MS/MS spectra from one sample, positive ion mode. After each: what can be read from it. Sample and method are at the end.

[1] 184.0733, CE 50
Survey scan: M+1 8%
strong (>30%): 86.0963 [C5H12N+] 124.9997 [C2H6O4P+] 184.0729 [C5H15NO4P+ precursor]
medium (5-30%): 60.0807 [C3H10N+] 98.9841 [H4O4P+] 71.0729 45.0335 [C2H5O+] 104.1070 [C5H14NO+]
weak (<5%): 43.0466 93.0948 95.0496
Assignment: Composition C5H15NO4P+; not identified further. Confidence 1.00. Retention time: 11.7 min.

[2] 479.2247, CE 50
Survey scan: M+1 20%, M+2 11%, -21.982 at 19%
strong (>30%): 70.0650 [C4H8N+] 110.0711 [C5H8N3+] 213.1236 [C10H17N2O3+]
medium (5-30%): 116.0706 [C5H10NO2+] 176.0819 [C9H10N3O+] 267.1051 [C6H15N6O6+] 194.0936 [C11H14O3+•] 239.1143 [C10H15N4O3+] 143.0259 329.2292 83.0609 [C4H7N2+] 343.1961 105.0122 283.8222
Assignment: C21H31N6O7+; most likely C21H30N6O7 as [M+H]+. No structure assigned. Confidence 0.98. Retention time: 11.7 min.

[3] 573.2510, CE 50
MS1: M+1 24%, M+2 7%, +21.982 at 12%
strong (>30%): 70.0651 [C4H8N+] 86.0600 [C4H8NO+] 217.1184 [C9H17N2O4+]
medium (5-30%): 387.1879 [C16H27N4O7+] 171.0767 [C7H11N2O3+] 143.0817 [C6H11N2O2+] 127.0866 [C6H11N2O+] 68.0495 [C4H6N+] 84.0446 [C4H6NO+] 256.1284 [C11H18N3O4+] 155.0816 [C7H11N2O2+]
weak (<5%): 274.1386 84.0808 [C5H10N+] 112.9072 106.0875 129.1013 98.9473
Assignment: C23H37N6O11+; most likely C23H36N6O11 as [M+H]+. No structure assigned. Confidence 0.98. Retention time: 11.8 min.

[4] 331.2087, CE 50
strong (>30%): 72.0807 [C4H10N+] 129.1021 [C6H13N2O+] 84.0806 [C5H10N+] 86.0964 [C5H12N+] 70.0650 [C4H8N+] 175.1189 [C6H15N4O2+] 130.0862 [C6H12NO2+]
medium (5-30%): 147.1129 [C6H15N2O2+] 331.2068 [C13H27N6O4+ precursor] 218.1500 [C9H20N3O3+] 158.0926 [C6H12N3O2+] 116.0707 [C5H10NO2+] 60.0556 112.0871 [C5H10N3+] 157.1337 [C8H17N2O+] 157.0972 [C7H13N2O2+] 69.0699 [C5H9+] 115.0866 [C5H11N2O+] 55.0542 [C4H7+] 296.1720 [C13H22N5O3+]
weak (<5%): 130.0974 [C5H12N3O+] 200.1400 [C9H18N3O2+]
Assignment: C13H27N6O4+; most likely C13H26N6O4 as [M+H]+. No structure assigned. Confidence 0.95. Retention time: 11.8 min.
Chance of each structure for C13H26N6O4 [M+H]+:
Val-Gly-Arg, CC(C)C(N)C(=O)NCC(=O)NC(CCCN=C(N)N)C(=O)O (10%)
not listed (90%)

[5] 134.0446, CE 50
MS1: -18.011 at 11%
strong (>30%): 74.0236 [C2H4NO2+] 88.0393 [C3H6NO2+]
medium (5-30%): 46.0288 [CH4NO+] 70.0286 [C3H4NO+] 43.0179 [C2H3O+] 44.0496 93.0119
weak (<5%): 45.9284
Assignment: Aspartic acid, C4H7NO4, [M+H]+, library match (level 2). SMILES NC(CC(=O)O)C(=O)O. Belongs to Organic acids and derivatives / Carboxylic acids and derivatives. Retention time: 11.8 min.

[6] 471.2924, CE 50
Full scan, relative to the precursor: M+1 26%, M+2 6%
strong (>30%): 70.0650 [C4H8N+] 72.0807 [C4H10N+]
medium (5-30%): 84.0807 [C5H10N+] 301.1870 [C13H25N4O4+] 244.1659 [C11H22N3O3+] 129.1020 [C6H13N2O+] 127.0865 [C6H11N2O+] 471.2903 [C21H39N6O6+ precursor] 143.1181 [C7H15N2O+] 372.2254 [C18H32N2O6+•] 147.1129 [C6H15N2O2+] 130.0867 [C6H12NO2+] 155.0820 [C7H11N2O2+] 226.1553 [C11H20N3O2+]
weak (<5%): 55.0542 127.0767 171.1130 142.1895
Assignment: C21H39N6O6+; most likely C21H38N6O6 as [M+H]+. No structure assigned. Likely class: Polypeptides. Confidence 0.99. Retention time: 11.8 min.
Chance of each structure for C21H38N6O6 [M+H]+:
CC(NC(=O)C(N)C(C)C)C(=O)NCC(=O)N1CCCC1C(=O)NC(CCCCN)C(=O)O (in silico) (20%)
not listed (80%)

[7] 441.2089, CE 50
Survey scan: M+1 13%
strong (>30%): 110.0711 [C5H8N3+] 195.0876 [C8H11N4O2+] 122.0715 [C6H8N3+] 167.0931 [C7H11N4O+] 178.0614 [C8H8N3O2+] 150.0669 [C7H8N3O+]
medium (5-30%): 95.0610 [C5H7N2+] 70.0652 [C4H8N+] 134.0711 [C7H8N3+] 166.8576 178.1352 [C12H18O+•] 65.9037
Assignment: C18H29N6O7+; most likely C18H28N6O7 as [M+H]+. No structure assigned. Likely class: Polypeptides. Confidence 0.94. Retention time: 11.8 min.

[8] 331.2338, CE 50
strong (>30%): 72.0807 [C4H10N+] 129.1022 [C6H13N2O+] 70.0650 [C4H8N+] 175.1189 [C6H15N4O2+]
medium (5-30%): 116.0706 [C5H10NO2+] 158.0923 [C6H12N3O2+] 60.0556 84.0807 [C5H10N+] 157.0970 [C7H13N2O2+] 130.0976 [C5H12N3O+] 86.0962 [C5H12N+] 112.0868 [C5H10N3+] 115.0865 [C5H11N2O+] 296.1717 55.0541 [C4H7+]
weak (<5%): 142.0978 147.1128 114.1025 314.1835 218.1503 130.0860 257.1611
Assignment: C15H31N4O4+; most likely C15H30N4O4 as [M+H]+. No structure assigned. Confidence 0.99. Retention time: 11.8 min.

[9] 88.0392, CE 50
strong (>30%): 43.0178 [C2H3O+] 88.0391 [C3H6NO2+ precursor] 70.0286 [C3H4NO+] 46.0288 [CH4NO+]
medium (5-30%): 42.0338 [C2H4N+] 81.0671 63.9862
Assignment: Composition C3H6NO2+; not identified further. May be an in-source fragment. Confidence 0.99. Retention time: 11.8 min.

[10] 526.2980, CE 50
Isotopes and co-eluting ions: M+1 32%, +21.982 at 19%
strong (>30%): 70.0651 [C4H8N+] 127.0866 [C6H11N2O+]
medium (5-30%): 244.1657 [C11H22N3O3+] 155.0823 [C7H11N2O2+] 110.0715 [C5H8N3+] 301.1873 [C13H25N4O4+] 526.2974 [C23H40N7O7+ precursor] 84.0809 [C5H10N+] 129.1024 [C6H13N2O+] 464.0427
weak (<5%): 245.0368 135.8883
Assignment: C23H40N7O7+; most likely C23H39N7O7 as [M+H]+. No structure assigned. Likely class: Polypeptides. Confidence 1.00. Retention time: 11.8 min.
Chance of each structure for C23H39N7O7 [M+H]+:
CC(NC(=O)C1CCCN1C(=O)CN)C(=O)NCC(=O)N1CCCC1C(=O)NC(CCCCN)C(=O)O (in silico) (12%)
not listed (88%)

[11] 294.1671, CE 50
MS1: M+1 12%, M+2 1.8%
strong (>30%): 235.1189 [C11H15N4O2+] 110.0712 [C5H8N3+] 294.1673 [C12H20N7O2+ precursor] 277.1407 [C12H17N6O2+]
medium (5-30%): 83.0603 [C4H7N2+] 207.1239 [C10H15N4O+] 70.0650 [C4H8N+] 234.1344 [C11H16N5O+] 249.1463 [C11H17N6O+] 207.0880 [C9H11N4O2+] 81.0447 [C4H5N2+] 190.0980 [C10H12N3O+] 155.0813 [C7H11N2O2+] 84.0807 [C5H10N+] 140.0819 [C6H10N3O+] 179.0931 [C8H11N4O+] 123.0552 [C6H7N2O+] 95.0605 [C5H7N2+] 112.0872 [C5H10N3+] 154.0740 153.0661 [C7H9N2O2+] 82.0526
Assignment: C12H20N7O2+; most likely C12H19N7O2 as [M+H]+. No structure assigned. Likely class: Carboxylic acids and derivatives. Confidence 0.96. Retention time: 11.9 min.

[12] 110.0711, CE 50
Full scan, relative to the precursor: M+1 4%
strong (>30%): 110.0712 [C5H8N3+ precursor] 83.0603 [C4H7N2+] 93.0446 [C5H5N2+]
medium (5-30%): 56.0494 [C3H6N+]
weak (<5%): 81.0446 [C4H5N2+] 82.0524
Assignment: Composition C5H8N3+; not identified further. May be an in-source fragment. Confidence 1.00. Retention time: 11.9 min.

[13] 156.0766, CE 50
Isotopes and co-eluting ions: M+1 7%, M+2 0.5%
strong (>30%): 110.0712 [C5H8N3+ histidine immonium]
medium (5-30%): 83.0603 [C4H7N2+ (piece *Cc1cnc[nH]1)] 156.0767 [C6H10N3O2+ precursor] 95.0602 [C5H7N2+] 93.0446 [C5H5N2+]
weak (<5%): 82.0524
Assignment: [M+H]+ of histidine (C6H9N3O2); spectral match. NC(Cc1cnc[nH]1)C(=O)O. (Organic acids and derivatives > Carboxylic acids and derivatives). Retention time: 11.9 min.

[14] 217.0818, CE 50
strong (>30%): 72.0807 [C4H10N+] 171.0770 [C7H11N2O3+] 125.0709 [C6H9N2O+] 217.0829 [C8H13N2O5+ precursor]
medium (5-30%): 70.0652 [C4H8N+] 56.0495 [C3H6N+] 84.0442 [C4H6NO+] 55.0542 [C4H7+] 95.0604 [C5H7N2+] 88.0395 [C3H6NO2+] 84.0809 [C5H10N+]
Assignment: Composition C8H13N2O5+; not identified further. Likely class: Carboxylic acids and derivatives. May be an in-source fragment. Confidence 0.99. Retention time: 11.9 min.

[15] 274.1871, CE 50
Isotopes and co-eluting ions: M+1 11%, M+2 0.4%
strong (>30%): 70.0650 [C4H8N+]
medium (5-30%): 175.1190 [C6H15N4O2+] 274.1874 [C11H24N5O3+ precursor] 60.0555 257.1611 [C11H21N4O3+] 112.0869 [C5H10N3+] 215.1391 [C10H19N2O3+]
weak (<5%): 72.0807 [C4H10N+] 98.0601 116.0710 214.1557 158.0923 198.1125 211.1556 71.0490
Assignment: Composition C11H24N5O3+; not identified further. Likely class: Carboxylic acids and derivatives. Confidence 1.00. Retention time: 11.9 min.

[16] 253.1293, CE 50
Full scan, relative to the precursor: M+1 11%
strong (>30%): 70.0650 [C4H8N+] 110.0712 [C5H8N3+] 156.0767 [C6H10N3O2+]
medium (5-30%): 235.1192 [C11H15N4O2+]
weak (<5%): 95.0602 [C5H7N2+] 83.0603 [C4H7N2+] 162.1024 166.0601 253.1292 [C11H17N4O3+ precursor] 207.1241
Assignment: Composition C11H17N4O3+; not identified further. Likely class: Carboxylic acids and derivatives. Confidence 1.00. Retention time: 11.9 min.

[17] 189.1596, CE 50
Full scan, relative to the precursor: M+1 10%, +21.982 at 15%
strong (>30%): 84.0807 [C5H10N+]
medium (5-30%): 60.0807 [C3H10N+ protonated trimethylamine] 130.0862 [C6H12NO2+] 86.0963 [C5H12N+] 189.1596 [C9H21N2O2+ precursor] 72.0807
weak (<5%): 44.0495 67.0543 [C5H7+] 69.0698 [C5H9+] 144.1383 [C8H18NO+] 85.0649 [C5H9O+]
Assignment: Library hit: Nepsilon,nepsilon,nepsilon-trimethyllysine; C9H20N2O2; [M+H]+; C[N+](C)(C)CCCCC(N)C(=O)[O-]. (Organic acids and derivatives / Carboxylic acids and derivatives). Retention time: 11.9 min.

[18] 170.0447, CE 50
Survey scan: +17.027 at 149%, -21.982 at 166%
strong (>30%): 68.0494 [C4H6N+] 84.0444 [C4H6NO+] 170.0454 [C7H8NO4+ precursor]
medium (5-30%): 114.0548 [C5H8NO2+] 54.0630 96.0447 [C5H6NO+]
Assignment: Composition C7H8NO4+; not identified further. May be an in-source fragment. Confidence 0.99. Retention time: 12.0 min.

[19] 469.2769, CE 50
strong (>30%): 70.0650 [C4H8N+]
medium (5-30%): 469.2777 [C21H37N6O6+ precursor] 301.1874 [C13H25N4O4+] 244.1657 [C11H22N3O3+] 141.1029 [C7H13N2O+] 84.0809 [C5H10N+] 127.0868 [C6H11N2O+] 129.1023 [C6H13N2O+] 147.1135 [C6H15N2O2+] 169.0977 [C8H13N2O2+] 130.0860 [C6H12NO2+] 155.0811 [C7H11N2O2+]
weak (<5%): 170.8055 148.8389 226.1207 291.3449
Assignment: C21H37N6O6+; most likely C21H36N6O6 as [M+H]+. No structure assigned. Likely class: Polypeptides. Confidence 1.00. Retention time: 12.0 min.
Chance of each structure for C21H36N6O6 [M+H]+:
CC(NC(=O)C1CCCN1)C(=O)NCC(=O)N1CCCC1C(=O)NC(CCCCN)C(=O)O (in silico) (22%)
not listed (78%)

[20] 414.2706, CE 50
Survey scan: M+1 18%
strong (>30%): 70.0650 [C4H8N+] 84.0807 [C5H10N+] 169.1331 [C9H17N2O+]
medium (5-30%): 197.1292 [C10H17N2O2+] 286.1772 72.0807 [C4H10N+] 307.2130 [C16H27N4O2+] 165.1385 [C10H17N2+] 189.1223 129.1022 [C6H13N2O+]
weak (<5%): 111.0919 [C6H11N2+] 193.0328 226.1539
Assignment: C19H36N5O5+; most likely C19H35N5O5 as [M+H]+. No structure assigned. Likely class: Polypeptides. Confidence 0.99. Retention time: 12.0 min.
Chance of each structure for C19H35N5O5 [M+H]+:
CC(NC(=O)C(NC(=O)C1CCCN1C(=O)C(N)CCCCN)C(C)C)C(=O)O (in silico) (20%)
not listed (80%)

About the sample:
Source: Escherichia coli
Acquired on: Thermo Orbitrap Exploris 240
Treatment: untreated growth control
Material: culture supernatant
Strain: clinical isolate
Time: 2 h
This injection: timepoint: 2h
Project: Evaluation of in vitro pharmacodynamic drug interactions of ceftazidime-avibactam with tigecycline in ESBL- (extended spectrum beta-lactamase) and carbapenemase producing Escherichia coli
